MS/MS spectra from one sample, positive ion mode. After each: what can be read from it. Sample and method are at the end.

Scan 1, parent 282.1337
149.0962, 97 [C10H13O+ (C4H7NO4 lost)]; 151.0754, 90 [C9H11O2+ (C5H9NO3 lost)]; 178.0862, 168 [C10H12NO2+ (C4H8O3 lost)]; 191.1066, 61 [C12H15O2+ (C2H5NO3 lost)]; 194.1177, 126 [C11H16NO2+ (C3H4O3 lost)]; 222.1485, 78; 224.0917, 130 [C11H14NO4+ (C3H6O lost)]; 236.1281, 313 [C13H18NO3+ (CH2O2 lost)]; 240.1229, 66 [C12H18NO4+ (C2H2O lost)]; 246.1313, 69; 264.0876, 52; 264.1241, 80 [C14H18NO4+ (H2O lost)]; 264.1607, 82; 282.1350, 1000 [C14H20NO5+ (precursor)]
ID: C14H20NO5+; most likely C14H19NO5 as [M+H]+. No structure assigned. tR 38 s.
Candidates for C14H19NO5 [M+H]+, with the chance of each: CC(=O)C=CC=C(C)C1CNC(C(=O)O)C1CC(=O)O (in silico) (0.22); other (0.78)

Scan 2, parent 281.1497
120.0810, 19 [C8H10N+ (C6H11NO4 lost)]; 136.0619, 18; 136.0759, 19 [C8H10NO+ (C6H11NO3 lost)]; 147.0915, 42 [C9H11N2+ (C5H10O4 lost)]; 163.0866, 27 [C9H11N2O+ (C5H10O3 lost)]; 165.1026, 18 [C9H13N2O+ (C5H8O3 lost)]; 235.1103, 23; 235.1447, 17 [C13H19N2O2+ (CH2O2 lost)]; 245.1286, 190 [C14H17N2O2+ (2 H2O lost)]; 249.0947, 20; 263.1044, 60; 263.1397, 211 [C14H19N2O3+ (H2O lost)]; 264.1224, 21; 281.1508, 1000 [C14H21N2O4+ (precursor)]
ID: Ion formula C14H21N2O4+; adduct and structure open. tR 39 s.

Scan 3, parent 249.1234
127.0755, 75 [C7H11O2+ (C6H6N2O lost)]; 188.0941, 47; 203.1180, 108 [C12H15N2O+ (CH2O2 lost)]; 216.0894, 82; 231.1129, 1000 [C13H15N2O2+ (H2O lost)]; 231.1466, 84; 249.1242, 912 [C13H17N2O3+ (precursor)]
ID: C13H17N2O3+; most likely C13H16N2O3 as [M+H]+. No structure assigned. tR 39 s.
Candidates for C13H16N2O3 [M+H]+, with the chance of each: Cc1c(N)c(O)c2c(C)c3n(c2c1O)CCC3O (0.05); Cc1c(CO)c2c(n1C)C(=O)C=C(N(C)C)C2=O (0.05); CC1=C(N2CC2)C(=O)C(CCO)=C(N2CC2)C1=O (0.03); other (0.87)

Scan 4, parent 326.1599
88.0399, 300 [C3H6NO2+]; 94.0657, 82 [C6H8N+]; 95.0861, 122 [C7H11+]; 126.0551, 73 [C6H8NO2+]; 140.0705, 79 [C7H10NO2+ (C9H14O4 lost)]; 180.0880, 133 [C6H14NO5+ (C10H10O lost)]; 213.1234, 70; 252.1421, 76; 267.1656, 74; 280.1544, 653 [C15H22NO4+ (CH2O2 lost)]; 308.1133, 95; 308.1499, 104 [C16H22NO5+ (H2O lost)]; 311.1555, 69; 326.1605, 1000 [C16H24NO6+ (precursor)]
ID: C16H24NO6+; most likely C16H23NO6 as [M+H]+. No structure assigned. Likely class: Carboxylic acids and derivatives. tR 40 s.

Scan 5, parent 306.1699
96.0813, 17 [C6H10N+]; 107.0858, 10 [C8H11+ (C9H13NO4 lost)]; 178.1592, 10 [C12H20N+ (C5H4O4 lost)]; 225.0748, 13; 228.1388, 10 [C15H18NO+ (C2H6O3 lost)]; 246.1503, 13 [C15H20NO2+ (C2H4O2 lost)]; 260.1660, 11 [C16H22NO2+ (CH2O2 lost)]; 262.1808, 15 [C16H24NO2+ (CO2 lost)]; 271.0807, 11; 274.1472, 17; 288.1249, 29; 288.1604, 36 [C17H22NO3+ (H2O lost)]; 288.1962, 10; 306.1704, 1000 [C17H24NO4+ (precursor)]
ID: Ion formula C17H24NO4+; adduct and structure open. tR 41 s.

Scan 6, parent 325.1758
85.0290, 261 [C4H5O2+]; 97.0289, 86 [C5H5O2+]; 109.0288, 30 [C6H5O2+]; 127.0392, 72 [C6H7O3+ (C10H18N2O2 lost)]; 145.0496, 70 [C6H9O4+ (C10H16N2O lost)]; 227.0664, 33 [C9H11N2O5+ (C7H14 lost)]; 251.1392, 244 [C13H19N2O3+ (C3H6O2 lost)]; 266.1625, 199 [C14H22N2O3+•]; 279.1336, 32; 307.0914, 26; 307.1282, 53; 308.1150, 33; 310.1522, 160 [C15H22N2O5+•]; 325.1765, 1000 [C16H25N2O5+ (precursor)]
ID: Tentative composition C16H25N2O5+. tR 41 s.

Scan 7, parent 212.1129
85.0290, 1000 [C4H5O2+ (C3H13NO4 lost)]; 87.0446, 209 [C4H7O2+ (C3H11NO4 lost)]; 91.0396, 182 [C3H7O3+ (C4H11NO3 lost)]; 97.0289, 373 [C5H5O2+ (C2H13NO4 lost)]; 99.0446, 256 [C5H7O2+ (C2H11NO4 lost)]; 105.0552, 73 [C4H9O3+ (C3H9NO3 lost)]; 109.0289, 113 [C6H5O2+ (CH13NO4 lost)]; 124.0395, 206; 127.0392, 814 [C6H7O3+ (CH11NO3 lost)]; 141.0544, 98 [C7H9O3+ (H9NO3 lost)]; 145.0496, 694 [C6H9O4+ (CH9NO2 lost)]; 159.0654, 284 [C7H11O4+ (2 H2O + NH3 lost)]; 163.0603, 165 [C6H11O5+ (CH7NO lost)]; 177.0758, 160 [C7H13O5+ (H2O + NH3 lost)]
ID: Ion formula C7H18NO6+; adduct and structure open. tR 46 s.

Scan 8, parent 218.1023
84.0450, 179 [C4H6NO+ (C5H10O4 lost)]; 85.0290, 188 [C4H5O2+ (C5H11NO3 lost)]; 96.0449, 139 [C5H6NO+ (C4H10O4 lost)]; 98.0606, 149 [C5H8NO+ (C4H8O4 lost)]; 109.0287, 72 [C6H5O2+ (C3H11NO3 lost)]; 111.0445, 80 [C6H7O2+ (C3H9NO3 lost)]; 126.0553, 444 [C6H8NO2+ (C3H8O3 lost)]; 138.0551, 1000 [C7H8NO2+ (C2H8O3 lost)]; 140.0707, 173 [C7H10NO2+ (C2H6O3 lost)]; 144.0657, 87 [C6H10NO3+ (C3H6O2 lost)]; 158.0813, 144 [C7H12NO3+ (C2H4O2 lost)]; 168.0656, 172 [C8H10NO3+ (CH6O2 lost)]; 182.0813, 129 [C9H12NO3+ (2 H2O lost)]; 200.0917, 100 [C9H14NO4+ (H2O lost)]
ID: Ion formula C9H16NO5+; adduct and structure open. tR 46 s.

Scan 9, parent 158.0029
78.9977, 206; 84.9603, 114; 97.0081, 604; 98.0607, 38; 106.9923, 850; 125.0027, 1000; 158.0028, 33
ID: Unknown. tR 48 s.

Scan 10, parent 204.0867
83.0497, 54 [C5H7O+ (C3H7NO4 lost)]; 84.0450, 729 [C4H6NO+ (C4H8O4 lost)]; 96.0448, 51 [C5H6NO+ (C3H8O4 lost)]; 98.0605, 121 [C5H8NO+ (C3H6O4 lost)]; 99.0446, 57 [C5H7O2+ (C3H7NO3 lost)]; 100.0762, 50 [C5H10NO+ (C3H4O4 lost)]; 126.0552, 1000 [C6H8NO2+ (C2H6O3 lost)]; 127.0392, 47 [C6H7O3+ (C2H7NO2 lost)]; 138.0550, 433 [C7H8NO2+ (CH6O3 lost)]; 144.0656, 234 [C6H10NO3+ (C2H4O2 lost)]; 162.0764, 83 [C6H12NO4+ (C2H2O lost)]; 168.0655, 143 [C8H10NO3+ (2 H2O lost)]; 186.0768, 74 [C8H12NO4+ (H2O lost)]; 204.0859, 103 [C8H14NO5+ (precursor)]
ID: Ion formula C8H14NO5+; adduct and structure open. tR 53 s.

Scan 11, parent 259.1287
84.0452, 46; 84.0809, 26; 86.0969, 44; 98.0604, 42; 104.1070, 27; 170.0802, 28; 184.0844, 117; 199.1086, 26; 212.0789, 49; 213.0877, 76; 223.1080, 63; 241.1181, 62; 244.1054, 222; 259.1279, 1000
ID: Unassigned. tR 53 s.

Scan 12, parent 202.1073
83.0498, 421 [C5H7O+ (C4H9NO3 lost)]; 84.0450, 578 [C4H6NO+ (C5H10O3 lost)]; 98.0605, 784 [C5H8NO+ (C4H8O3 lost)]; 99.0445, 438 [C5H7O2+ (C4H9NO2 lost)]; 110.0604, 479 [C6H8NO+ (C3H8O3 lost)]; 111.0444, 436 [C6H7O2+ (C3H9NO2 lost)]; 125.0599, 497 [C7H9O2+ (C2H7NO2 lost)]; 128.0708, 1000 [C6H10NO2+ (C3H6O2 lost)]; 140.0707, 609 [C7H10NO2+ (C2H6O2 lost)]; 142.0612, 360; 142.0864, 702 [C7H12NO2+ (C2H4O2 lost)]; 152.0706, 346 [C8H10NO2+ (CH6O2 lost)]; 170.0812, 357 [C8H12NO3+ (CH4O lost)]; 202.1073, 853 [C9H16NO4+ (precursor)]
ID: Ion formula C9H16NO4+; adduct and structure open. tR 53 s.

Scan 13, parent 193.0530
81.0341, 33; 84.0576, 771; 87.0268, 68 [C4H7S+ (C3H6O4 lost)]; 97.0289, 176 [C5H5O2+ (C2H8O2S lost)]; 99.0445, 30; 143.0163, 72 [C6H7O2S+ (CH6O2 lost)]; 147.0475, 1000 [C6H11O2S+ (CH2O2 lost)]; 161.0267, 173 [C6H9O3S+ (CH4O lost)]; 193.0513, 84 [C7H13O4S+ (precursor)]
ID: C7H13O4S+; most likely C7H12O4S as [M+H]+. No structure assigned. tR 55 s.

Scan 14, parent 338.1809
83.0498, 150 [C5H7O+]; 84.0451, 167 [C4H6NO+]; 85.0292, 274 [C4H5O2+]; 86.0970, 140 [C5H12N+]; 88.0763, 299 [C4H10NO+]; 98.0604, 232 [C5H8NO+]; 99.0445, 140 [C5H7O2+]; 100.0762, 153 [C5H10NO+]; 141.0548, 141 [C7H9O3+ (C7H19NO5 lost)]; 160.0971, 1000 [C7H14NO3+ (C7H14O5 lost)]; 174.1124, 348 [C8H16NO3+ (C6H12O5 lost)]; 292.1242, 156; 320.1182, 339; 321.1083, 325
ID: C14H28NO8+; most likely C14H27NO8 as [M+H]+. No structure assigned. tR 56 s.

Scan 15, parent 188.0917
82.0659, 47 [C5H8N+ (C3H6O4 lost)]; 83.0498, 108 [C5H7O+ (C3H7NO3 lost)]; 84.0450, 1000 [C4H6NO+ (C4H8O3 lost)]; 85.0289, 134 [C4H5O2+ (C4H9NO2 lost)]; 86.0607, 60 [C4H8NO+ (C4H6O3 lost)]; 110.0604, 76 [C6H8NO+ (C2H6O3 lost)]; 111.0444, 165 [C6H7O2+ (C2H7NO2 lost)]; 114.0553, 54 [C5H8NO2+ (C3H6O2 lost)]; 126.0552, 609 [C6H8NO2+ (C2H6O2 lost)]; 128.0708, 290 [C6H10NO2+ (C2H4O2 lost)]; 129.0548, 48 [C6H9O3+ (C2H5NO lost)]; 146.0812, 57 [C6H12NO3+ (C2H2O lost)]; 170.0814, 111 [C8H12NO3+ (H2O lost)]; 188.0921, 155 [C8H14NO4+ (precursor)]
ID: Ion formula C8H14NO4+; adduct and structure open. tR 59 s.

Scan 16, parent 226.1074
84.0815, 36 [C5H10N+ (C6H6O4 lost)]; 85.0289, 57 [C4H5O2+ (C7H11NO2 lost)]; 89.0603, 283 [C4H9O2+ (C7H7NO2 lost)]; 96.0447, 40 [C5H6NO+ (C6H10O3 lost)]; 99.0445, 61 [C5H7O2+ (C6H9NO2 lost)]; 103.0758, 407 [C5H11O2+ (C6H5NO2 lost)]; 120.0809, 45 [C8H10N+ (C3H6O4 lost)]; 124.0395, 460 [C6H6NO2+ (C5H10O2 lost)]; 127.0391, 54 [C6H7O3+ (C5H9NO lost)]; 138.0550, 62 [C7H8NO2+ (C4H8O2 lost)]; 159.0653, 60 [C7H11O4+ (C4H5N lost)]; 177.0757, 37; 208.0952, 38; 226.1074, 1000 [C11H16NO4+ (precursor)]
ID: Ion formula C11H16NO4+; adduct and structure open. tR 60 s.

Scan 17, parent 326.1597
85.0289, 63 [C4H5O2+]; 88.0398, 112 [C3H6NO2+]; 97.0288, 48 [C5H5O2+]; 140.0706, 46 [C7H10NO2+ (C9H14O4 lost)]; 220.0976, 47 [C12H14NO3+ (C4H10O3 lost)]; 262.1088, 50 [C14H16NO4+ (C2H8O2 lost)]; 280.1548, 196 [C15H22NO4+ (CH2O2 lost)]; 290.1038, 48; 308.0771, 60; 308.1149, 95; 308.1514, 50; 309.1078, 165; 311.1562, 42; 326.1607, 1000 [C16H24NO6+ (precursor)]
ID: Ion formula C16H24NO6+; adduct and structure open. tR 63 s.

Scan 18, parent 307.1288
83.0498, 20 [C5H7O+]; 95.0496, 23 [C6H7O+]; 99.0447, 24 [C5H7O2+]; 111.0444, 20 [C6H7O2+ (C9H12N2O3 lost)]; 159.0803, 22 [C11H11O+ (C4H8N2O4 lost)]; 173.0959, 22 [C12H13O+ (C3H6N2O4 lost)]; 261.1233, 59 [C14H17N2O3+ (CH2O2 lost)]; 263.1761, 51; 271.1070, 29; 279.1342, 20 [C14H19N2O4+ (CO lost)]; 289.0819, 40; 289.1183, 130 [C15H17N2O4+ (H2O lost)]; 289.1519, 31; 307.1297, 1000 [C15H19N2O5+ (precursor)]
ID: Ion formula C15H19N2O5+; adduct and structure open. tR 63 s.

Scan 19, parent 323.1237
219.1494, 111; 233.1284, 39 [C13H17N2O2+ (C2H2O4 lost)]; 259.1102, 70; 260.0919, 41 [C14H14NO4+ (CH5NO2 lost)]; 261.1242, 100 [C14H17N2O3+ (CH2O3 lost)]; 261.1588, 44; 263.1040, 42 [C13H15N2O4+ (C2H4O2 lost)]; 277.1176, 100; 279.1353, 64 [C14H19N2O4+ (CO2 lost)]; 287.1024, 74 [C15H15N2O4+ (2 H2O lost)]; 305.1133, 298 [C15H17N2O5+ (H2O lost)]; 305.1485, 105; 306.1003, 55; 323.1245, 1000 [C15H19N2O6+ (precursor)]
ID: Ion formula C15H19N2O6+; adduct and structure open. tR 68 s.

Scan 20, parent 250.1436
111.0445, 41 [C6H7O2+ (C8H13NO lost)]; 124.0760, 127 [C7H10NO+ (C7H10O2 lost)]; 126.0553, 37 [C6H8NO2+ (C8H12O lost)]; 138.0548, 37 [C7H8NO2+ (C7H12O lost)]; 140.0704, 35 [C7H10NO2+ (C7H10O lost)]; 141.0550, 25 [C7H9O3+ (C7H11N lost)]; 190.1226, 105 [C12H16NO+ (C2H4O2 lost)]; 204.1016, 63 [C12H14NO2+ (C2H6O lost)]; 205.0973, 29; 222.1131, 25 [C12H16NO3+ (C2H4 lost)]; 232.0975, 89; 232.1165, 40; 232.1351, 30; 250.1445, 1000 [C14H20NO3+ (precursor)]
ID: Ion formula C14H20NO3+; adduct and structure open. tR 69 s.

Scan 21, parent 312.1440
80.0499, 85 [C5H6N+]; 95.0860, 123 [C7H11+]; 152.0709, 86 [C8H10NO2+ (C7H12O4 lost)]; 161.0961, 173 [C11H13O+ (C4H9NO5 lost)]; 175.1117, 128 [C12H15O+ (C3H7NO5 lost)]; 193.1222, 154 [C12H17O2+ (C3H5NO4 lost)]; 202.1226, 113 [C13H16NO+ (C2H6O5 lost)]; 203.1067, 143 [C13H15O2+ (C2H7NO4 lost)]; 220.1336, 119 [C13H18NO2+ (C2H4O4 lost)]; 248.1285, 188 [C14H18NO3+ (CH2O2 + H2O lost)]; 266.1390, 612 [C14H20NO4+ (CH2O2 lost)]; 294.0985, 81; 294.1341, 108 [C15H20NO5+ (H2O lost)]; 312.1443, 1000 [C15H22NO6+ (precursor)]
ID: C15H22NO6+; most likely C15H21NO6 as [M+H]+. No structure assigned. Likely class: Carboxylic acids and derivatives. tR 70 s.
Candidates for C15H21NO6 [M+H]+, with the chance of each: Domoic acid, CC(=CC=CC(C)C(=O)O)C1CNC(C(=O)O)C1CC(=O)O (0.27); other (0.73)

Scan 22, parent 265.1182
119.0858, 23 [C9H11+ (C4H6N2O4 lost)]; 126.0554, 26 [C6H8NO2+ (C7H9NO2 lost)]; 145.0691, 26; 159.1172, 24 [C12H15+ (CH2N2O4 lost)]; 170.0818, 35 [C8H12NO3+ (C5H5NO lost)]; 188.0917, 34 [C8H14NO4+ (C5H3N lost)]; 204.1028, 31 [C12H14NO2+ (CH3NO2 lost)]; 219.1136, 35 [C12H15N2O2+ (CH2O2 lost)]; 221.1277, 39; 229.0978, 22 [C13H13N2O2+ (2 H2O lost)]; 247.1082, 344 [C13H15N2O3+ (H2O lost)]; 247.1475, 34; 248.0922, 40 [C13H14NO4+ (NH3 lost)]; 265.1196, 1000 [C13H17N2O4+ (precursor)]
ID: Ion formula C13H17N2O4+; adduct and structure open. tR 75 s.

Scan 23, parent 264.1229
98.0606, 25 [C5H8NO+ (C9H10O3 lost)]; 144.0656, 474 [C6H10NO3+ (C8H8O lost)]; 155.0342, 35 [C7H7O4+ (C7H11N lost)]; 162.0918, 21 [C10H12NO+ (C4H6O3 lost)]; 190.0710, 42; 200.1074, 21 [C13H14NO+ (CH2O2 + H2O lost)]; 204.1023, 27 [C12H14NO2+ (C2H4O2 lost)]; 218.0818, 24 [C12H12NO3+ (C2H6O lost)]; 218.1174, 59 [C13H16NO2+ (CH2O2 lost)]; 236.0913, 29; 246.0758, 24; 246.1122, 114 [C14H16NO3+ (H2O lost)]; 246.1499, 31; 264.1241, 1000 [C14H18NO4+ (precursor)]
ID: Ion formula C14H18NO4+; adduct and structure open. tR 77 s.

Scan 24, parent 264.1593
98.0608, 8 [C5H8NO+ (C10H14O2 lost)]; 142.0864, 8 [C7H12NO2+ (C8H10O lost)]; 144.0656, 135 [C6H10NO3+ (C9H12 lost)]; 190.0714, 16; 200.1080, 9 [C13H14NO+ (C2H8O2 lost)]; 202.1235, 9 [C13H16NO+ (C2H6O2 lost)]; 204.1028, 12 [C12H14NO2+ (C3H8O lost)]; 218.0824, 11; 218.1176, 16 [C13H16NO2+ (C2H6O lost)]; 220.1336, 9 [C13H18NO2+ (C2H4O lost)]; 246.0771, 9; 246.1119, 43; 246.1507, 12; 264.1598, 1000 [C15H22NO3+ (precursor)]
ID: Ion formula C15H22NO3+; adduct and structure open. tR 79 s.

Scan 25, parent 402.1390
203.0702, 183 [C12H11O3+ (C5H13NO7 lost)]; 229.0860, 176 [C14H13O3+ (C3H11NO7 lost)]; 247.0973, 179 [C14H15O4+ (C3H9NO6 lost)]; 257.0813, 235 [C15H13O4+ (C2H11NO6 lost)]; 275.0917, 354 [C15H15O5+ (C2H9NO5 lost)]; 285.0758, 161 [C16H13O5+ (CH11NO5 lost)]; 303.0866, 342 [C16H15O6+ (CH9NO4 lost)]; 321.0974, 575 [C16H17O7+ (CH7NO3 lost)]; 331.0816, 231 [C17H15O7+ (H9NO3 lost)]; 339.1083, 307 [C16H19O8+ (CH5NO2 lost)]; 349.0920, 602 [C17H17O8+ (2 H2O + NH3 lost)]; 367.0648, 259; 367.1034, 1000 [C17H19O9+ (H2O + NH3 lost)]; 385.1148, 420 [C17H21O10+ (NH3 lost)]
ID: Ion formula C17H24NO10+; adduct and structure open. tR 79 s.

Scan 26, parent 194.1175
121.0889, 13; 131.0493, 24 [C9H7O+ (C2H9NO lost)]; 134.0964, 16 [C9H12N+ (C2H4O2 lost)]; 135.0813, 11; 137.0597, 24 [C8H9O2+ (C3H7N lost)]; 151.0754, 298 [C9H11O2+ (C2H5N lost)]; 162.0915, 22 [C10H12NO+ (CH4O lost)]; 163.0751, 36 [C10H11O2+ (CH5N lost)]; 165.0910, 175 [C10H13O2+ (CH3N lost)]; 166.0856, 12; 176.0697, 15; 176.1068, 16 [C11H14NO+ (H2O lost)]; 179.0938, 18; 194.1176, 1000 [C11H16NO2+ (precursor)]
ID: Ion formula C11H16NO2+; adduct and structure open. Likely class: Tetrahydroisoquinolines. tR 80 s.

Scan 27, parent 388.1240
120.0808, 340; 245.0812, 259 [C14H13O4+ (C2H9NO6 lost)]; 261.0756, 270 [C14H13O5+ (C2H9NO5 lost)]; 279.0846, 319; 289.0717, 376 [C15H13O6+ (CH9NO4 lost)]; 289.1071, 286; 307.0818, 753 [C15H15O7+ (CH7NO3 lost)]; 317.1018, 347; 325.0909, 411; 335.0762, 630 [C16H15O8+ (2 H2O + NH3 lost)]; 335.1132, 494; 353.0871, 1000 [C16H17O9+ (H2O + NH3 lost)]; 353.1237, 459; 371.0936, 457
ID: Ion formula C16H22NO10+; adduct and structure open. tR 89 s.

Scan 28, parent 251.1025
86.0970, 34; 107.0859, 22 [C8H11+ (C4H4N2O4 lost)]; 129.1024, 24; 161.1074, 131 [C10H13N2+ (C2H2O4 lost)]; 189.1025, 90 [C11H13N2O+ (CH2O3 lost)]; 190.0864, 24 [C11H12NO2+ (CH3NO2 lost)]; 205.0979, 19 [C11H13N2O2+ (CH2O2 lost)]; 207.1130, 27 [C11H15N2O2+ (CO2 lost)]; 215.0806, 21; 233.0555, 20; 233.0929, 180 [C12H13N2O3+ (H2O lost)]; 233.1307, 54; 234.0747, 25; 251.1030, 1000 [C12H15N2O4+ (precursor)]
ID: Ion formula C12H15N2O4+; adduct and structure open. tR 92 s.

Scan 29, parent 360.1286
86.0970, 622; 147.0770, 242; 185.1648, 400; 189.0914, 228 [C12H13O2+ (C3H9NO7 lost)]; 217.0863, 220 [C13H13O3+ (C2H9NO6 lost)]; 233.0808, 381 [C13H13O4+ (C2H9NO5 lost)]; 251.0913, 275 [C13H15O5+ (C2H7NO4 lost)]; 261.0754, 470; 279.0870, 651 [C14H15O6+ (CH7NO3 lost)]; 297.0988, 396; 307.0817, 677 [C15H15O7+ (2 H2O + NH3 lost)]; 325.0925, 1000 [C15H17O8+ (H2O + NH3 lost)]; 325.1275, 351; 343.1022, 532
ID: Ion formula C15H22NO9+; adduct and structure open. tR 101 s.

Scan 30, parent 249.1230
144.0810, 46 [C10H10N+ (C3H7NO3 lost)]; 150.0580, 27; 158.0964, 61 [C11H12N+ (C2H5NO3 lost)]; 161.0711, 32 [C9H9N2O+ (C4H8O2 lost)]; 168.0659, 50 [C8H10NO3+ (C5H7N lost)]; 172.0993, 61 [C11H12N2+•]; 187.1232, 263 [C12H15N2+ (CH2O3 lost)]; 202.0865, 54 [C12H12NO2+ (CH5NO lost)]; 203.1200, 61; 205.1337, 26 [C12H17N2O+ (CO2 lost)]; 213.1032, 34 [C13H13N2O+ (2 H2O lost)]; 231.1134, 285 [C13H15N2O2+ (H2O lost)]; 231.1491, 26; 249.1242, 1000 [C13H17N2O3+ (precursor)]
ID: Ion formula C13H17N2O3+; adduct and structure open. tR 101 s.

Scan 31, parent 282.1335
149.0964, 85 [C10H13O+ (C4H7NO4 lost)]; 151.0752, 70 [C9H11O2+ (C5H9NO3 lost)]; 178.0863, 121 [C10H12NO2+ (C4H8O3 lost)]; 191.1062, 55 [C12H15O2+ (C2H5NO3 lost)]; 194.1179, 91 [C11H16NO2+ (C3H4O3 lost)]; 222.1126, 53 [C12H16NO3+ (C2H4O2 lost)]; 224.0919, 129 [C11H14NO4+ (C3H6O lost)]; 236.0918, 45 [C12H14NO4+ (C2H6O lost)]; 236.1283, 276 [C13H18NO3+ (CH2O2 lost)]; 240.1222, 62; 264.0875, 83; 264.1211, 76; 265.1183, 34; 282.1345, 1000 [C14H20NO5+ (precursor)]
ID: C14H20NO5+; most likely C14H19NO5 as [M+H]+. No structure assigned. tR 102 s.
Candidates for C14H19NO5 [M+H]+, with the chance of each: CC(=O)C=CC=C(C)C1CNC(C(=O)O)C1CC(=O)O (in silico) (0.22); other (0.78)

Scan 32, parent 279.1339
140.0710, 31 [C7H10NO2+ (C7H9NO2 lost)]; 145.1013, 32; 147.0911, 55 [C9H11N2+ (C5H8O4 lost)]; 149.0236, 81 [C8H5O3+ (C6H14N2O lost)]; 173.0957, 36 [C12H13O+ (C2H6N2O3 lost)]; 215.1406, 39; 219.0586, 42; 233.0926, 30 [C12H13N2O3+ (C2H6O lost)]; 233.1290, 59 [C13H17N2O2+ (CH2O2 lost)]; 235.1456, 35 [C13H19N2O2+ (CO2 lost)]; 261.0868, 54; 261.1235, 150 [C14H17N2O3+ (H2O lost)]; 262.1076, 40 [C14H16NO4+ (NH3 lost)]; 279.1352, 1000 [C14H19N2O4+ (precursor)]
ID: Tentative composition C14H19N2O4+. tR 103 s.

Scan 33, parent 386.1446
189.0909, 194 [C12H13O2+ (C5H11NO7 lost)]; 259.0966, 222 [C15H15O4+ (C2H9NO5 lost)]; 287.0920, 292 [C16H15O5+ (CH9NO4 lost)]; 305.0657, 244 [C15H13O7+ (C2H11NO2 lost)]; 305.1025, 548 [C16H17O6+ (CH7NO3 lost)]; 315.0875, 191 [C17H15O6+ (H9NO3 lost)]; 322.0927, 201 [C15H16NO7+ (C2H8O2 lost)]; 323.1156, 299; 333.0976, 563 [C17H17O7+ (2 H2O + NH3 lost)]; 351.0709, 315; 351.1091, 1000 [C17H19O8+ (H2O + NH3 lost)]; 368.0932, 291; 368.1380, 223; 369.1201, 625
ID: Ion formula C17H24NO9+; adduct and structure open. tR 106 s.

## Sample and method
Source given for the study: environmental samples
Acquired on: Q Exactive
Study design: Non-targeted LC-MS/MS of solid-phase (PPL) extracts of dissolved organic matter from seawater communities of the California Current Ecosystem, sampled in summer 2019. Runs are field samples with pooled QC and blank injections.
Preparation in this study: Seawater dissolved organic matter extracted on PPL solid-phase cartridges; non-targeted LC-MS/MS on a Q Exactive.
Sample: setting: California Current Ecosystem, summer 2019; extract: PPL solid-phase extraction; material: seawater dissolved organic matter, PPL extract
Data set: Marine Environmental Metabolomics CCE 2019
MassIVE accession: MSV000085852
